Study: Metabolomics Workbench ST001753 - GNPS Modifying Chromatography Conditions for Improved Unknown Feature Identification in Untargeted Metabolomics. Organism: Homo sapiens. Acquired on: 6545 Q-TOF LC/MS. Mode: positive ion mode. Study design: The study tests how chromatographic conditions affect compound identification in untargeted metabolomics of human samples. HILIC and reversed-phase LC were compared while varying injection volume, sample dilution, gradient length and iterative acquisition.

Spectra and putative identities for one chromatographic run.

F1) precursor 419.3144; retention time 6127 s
43.055 143 C3H7+
57.070 574 C4H9+
71.086 999 C5H11+
72.089 43
85.101 572 C6H13+
149.023 822 C8H5O3+
Interpretation: Bis(3,5,5-trimethylhexyl) phthalate, C26H42O4, [M+H]+, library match (level 2). SMILES CC(CCOC(=O)c1ccccc1C(=O)OCCC(C)CC(C)(C)C)CC(C)(C)C No standard was run, so an isomer is possible.

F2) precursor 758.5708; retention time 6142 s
57.033 81 C3H5O+
184.072 999 C5H15NO4P+
296.094 41
503.110 62
758.569 616 C42H81NO8P+ (precursor)
Interpretation: Fragments are those of a phosphatidylcholine. Mass fits PC 34:2, C42H80NO8P, as [M+H]+. Sum composition; the individual chains are not resolved.

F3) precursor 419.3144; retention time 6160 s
43.018 107
43.055 322 C3H7+
57.070 693 C4H9+
71.086 999 C5H11+
85.101 675 C6H13+
149.023 669 C8H5O3+
150.024 101
151.147 63
349.253 61
375.267 70
Interpretation: [M+H]+, C26H42O4, CC(CCOC(=O)c1ccccc1C(=O)OCCC(C)CC(C)(C)C)CC(C)(C)C, Bis(3,5,5-trimethylhexyl) phthalate [level 2] A positional isomer or stereoisomer could give the same spectrum.

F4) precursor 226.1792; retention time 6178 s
55.054 454 C4H7+
67.055 698 C5H7+
79.055 641 C6H7+
93.068 243
97.101 999 C7H13+
97.121 126
105.070 180 C8H9+
107.084 525
124.114 543
131.086 543 C10H11+ (C3H13NO2 lost)
142.127 118
180.170 51
194.097 265
Interpretation: Composition C13H24NO2+; not identified further.

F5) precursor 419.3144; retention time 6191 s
45.045 135
57.070 754 C4H9+
71.086 999 C5H11+
85.101 934 C6H13+
127.146 94
149.023 758 C8H5O3+
150.025 175
167.033 48
171.098 164
250.168 49
Interpretation: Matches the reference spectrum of Diisononyl phthalate. Formula C26H42O4, ion [M+H]+, structure CC(C)CCCCCCOC(=O)c1ccccc1C(=O)OCCCCCCC(C)C. Ambiguous: Maxacalcitol (C=C1C(=CC=C2CCCC3(C)C2CCC3C(C)OCCC(C)(C)O)CC(O)CC1O) fits too. (Benzenoids > Benzene and substituted derivatives)

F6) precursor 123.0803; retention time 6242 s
43.018 999 C2H3O+ (C6H8 lost)
55.053 134 C4H7+ (C4H4O lost)
57.069 83 C4H9+ (C4H2O lost)
67.054 419 C5H7+ (C3H4O lost)
68.049 72
77.039 343 C6H5+ (C2H6O lost)
79.055 422 C6H7+ (C2H4O lost)
81.070 85 C6H9+ (C2H2O lost)
94.028 193
95.042 346
95.060 490
96.071 105
108.076 265
123.080 992 C8H11O+ (precursor)
Interpretation: C8H11O+; most likely C8H10O as [M+H]+. No structure assigned.

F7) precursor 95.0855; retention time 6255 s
53.021 136
53.038 405 C4H5+ (C3H6 lost)
55.055 806 C4H7+ (C3H4 lost)
67.028 232
67.054 699 C5H7+ (C2H4 lost)
78.034 339
95.086 999 C7H11+ (precursor)
Interpretation: Composition C7H11+; not identified further.

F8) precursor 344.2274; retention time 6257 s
45.034 601 C2H5O+
45.044 236
74.097 151
87.043 101 C4H7O2+
89.059 999 C4H9O2+ (piece *CCOCCO)
100.111 166
102.093 190
106.087 193
133.085 884 C6H13O3+ (piece *CCOCCOCCO)
177.110 148
210.188 117
252.168 131
283.259 122
286.306 106
Interpretation: C14H30O8, seen as [M+NH4]+; assigned to heptaethylene glycol, OCCOCCOCCOCCOCCOCCOCCO. Class: Organooxygen compounds.
Structure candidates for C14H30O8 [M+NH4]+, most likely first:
heptaethylene glycol, OCCOCCOCCOCCOCCOCCOCCO (93%)
other (7%)

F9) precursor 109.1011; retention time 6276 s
41.039 755 C3H5+ (C5H8 lost)
53.038 593 C4H5+ (C4H8 lost)
55.053 307 C4H7+ (C4H6 lost)
65.038 239 C5H5+ (C3H8 lost)
69.070 331 C5H9+ (C3H4 lost)
79.054 999 C6H7+ (C2H6 lost)
81.069 444 C6H9+ (C2H4 lost)
91.057 186
92.048 550
93.059 377
109.099 221
Interpretation: Composition C8H13+; not identified further. Possibly formed in the source.

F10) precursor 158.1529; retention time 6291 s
41.038 536 C3H5+
46.029 999 CH4NO+
57.069 707 C4H9+
86.097 88 C5H12N+ (C4H8O lost)
88.075 536 C4H10NO+ (C5H10 lost)
102.088 175
105.069 296
143.087 221
158.150 63
Interpretation: C9H20NO+; most likely C9H19NO as [M+H]+. No structure assigned. Class: Carboxylic acids and derivatives.

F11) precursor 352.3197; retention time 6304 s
43.054 330 C3H7+
57.033 376 C3H5O+
57.070 380 C4H9+
69.071 281 C5H9+
81.069 488 C6H9+
83.084 290
99.080 218 C6H11O+
109.101 237 C8H13+
119.084 326 C9H11+
121.102 522 C9H13+
123.043 324
123.116 607 C9H15+
317.284 381 C22H37O+ (H2O + NH3 lost)
335.297 999 C22H39O2+ (NH3 lost)
Interpretation: Composition C22H42NO2+; not identified further.

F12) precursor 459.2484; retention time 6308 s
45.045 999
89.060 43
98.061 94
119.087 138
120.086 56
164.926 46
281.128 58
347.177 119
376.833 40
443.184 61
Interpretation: Unassigned.

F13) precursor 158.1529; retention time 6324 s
43.055 102 C3H7+
46.030 999 CH4NO+
57.070 397 C4H9+
102.090 146
130.063 44
158.155 147 C9H20NO+ (precursor)
Interpretation: C9H20NO+; most likely C9H19NO as [M+H]+. No structure assigned. Class: Carboxylic acids and derivatives.

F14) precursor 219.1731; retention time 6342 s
41.038 103 C3H5+
57.071 999 C4H9+
83.050 61 C5H7O+
105.069 116 C8H9+
119.084 87 C9H11+
123.055 112
174.102 76
203.141 119
219.173 240 C15H23O+ (precursor)
Interpretation: Composition C15H23O+; not identified further.
Structure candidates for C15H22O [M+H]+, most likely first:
C=C1C=C(C(C)(C)C)C(=O)C(C(C)(C)C)=C1 (17%)
3,5-Di-tert-butylbenzaldehyde, CC(C)(C)c1cc(C=O)cc(C(C)(C)C)c1 (5%)
other (78%)

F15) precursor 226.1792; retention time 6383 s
43.055 336 C3H7+
46.030 215 CH4NO+
55.054 658 C4H7+
57.070 283 C4H9+
69.071 297 C5H9+
72.084 227
79.055 387 C6H7+
81.070 847 C6H9+
83.086 257 C6H11+
95.088 236
100.076 214 C5H10NO+
107.086 999 C8H11+
109.065 233 C7H9O+
131.086 180 C10H11+ (C3H13NO2 lost)
Interpretation: Composition C13H24NO2+; not identified further.

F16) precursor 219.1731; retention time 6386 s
43.018 134 C2H3O+
55.054 132 C4H7+
57.069 414 C4H9+
95.085 137 C7H11+
109.060 71
119.085 254 C9H11+
133.100 215
135.078 83
135.115 75
146.104 54
163.108 50
203.141 117
204.145 146
219.176 999 C15H23O+ (precursor)
Interpretation: Composition C15H23O+; not identified further.

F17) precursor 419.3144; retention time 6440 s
45.045 237
57.070 350 C4H9+
64.978 64
71.086 999 C5H11+
85.101 422 C6H13+
123.115 67
133.087 44
149.023 418 C8H5O3+
293.171 43
Interpretation: Diisononyl phthalate, C26H42O4, [M+H]+, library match (level 2). SMILES CC(C)CCCCCCOC(=O)c1ccccc1C(=O)OCCCCCCC(C)C Ambiguous: Maxacalcitol (C=C1C(=CC=C2CCCC3(C)C2CCC3C(C)OCCC(C)(C)O)CC(O)CC1O) fits too. Class: Benzenoids > Benzene and substituted derivatives.

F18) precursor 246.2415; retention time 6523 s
42.034 173
55.054 50 C4H7+
57.070 216 C4H9+
70.065 287
71.085 51 C5H11+
85.100 63 C6H13+
88.075 276
103.108 30
106.086 118
228.132 48
228.193 34
228.231 106 C14H30NO+ (H2O lost)
243.056 52
246.244 999 C14H32NO2+ (precursor)
Interpretation: Composition C14H32NO2+; not identified further.

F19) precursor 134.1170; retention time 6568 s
58.066 76 C3H8N+ (C3H8O2 lost)
64.927 137
86.096 999 C5H12N+ (CH4O2 lost)
92.904 43
105.952 42
106.067 47
Interpretation: C6H16NO2+; most likely C6H15NO2 as [M+H]+. No structure assigned.

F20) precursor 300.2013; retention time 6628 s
45.034 872 C2H5O+
57.072 47
89.059 999 C4H9O2+ (piece *CCOCCO)
109.100 53
133.085 281 C6H13O3+ (piece *CCOCCOCCO)
165.164 41
210.181 63
283.176 52 C12H27O7+ (NH3 lost)
Interpretation: C12H26O7, seen as [M+NH4]+; assigned to Hexaethylene glycol, OCCOCCOCCOCCOCCOCCO.
Structure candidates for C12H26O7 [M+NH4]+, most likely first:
Hexaethylene glycol, OCCOCCOCCOCCOCCOCCO (90%)
other (10%)

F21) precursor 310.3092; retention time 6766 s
55.055 554 C4H7+
57.069 395 C4H9+
67.056 917
71.085 397 C5H11+
83.086 999 C6H11+
97.066 371 C6H9O+
97.101 575 C7H13+
111.078 400
111.117 770 C8H15+
153.127 515 C10H17O+
220.175 425
222.145 514
228.039 310
252.132 391
Interpretation: Composition C20H40NO+; not identified further.
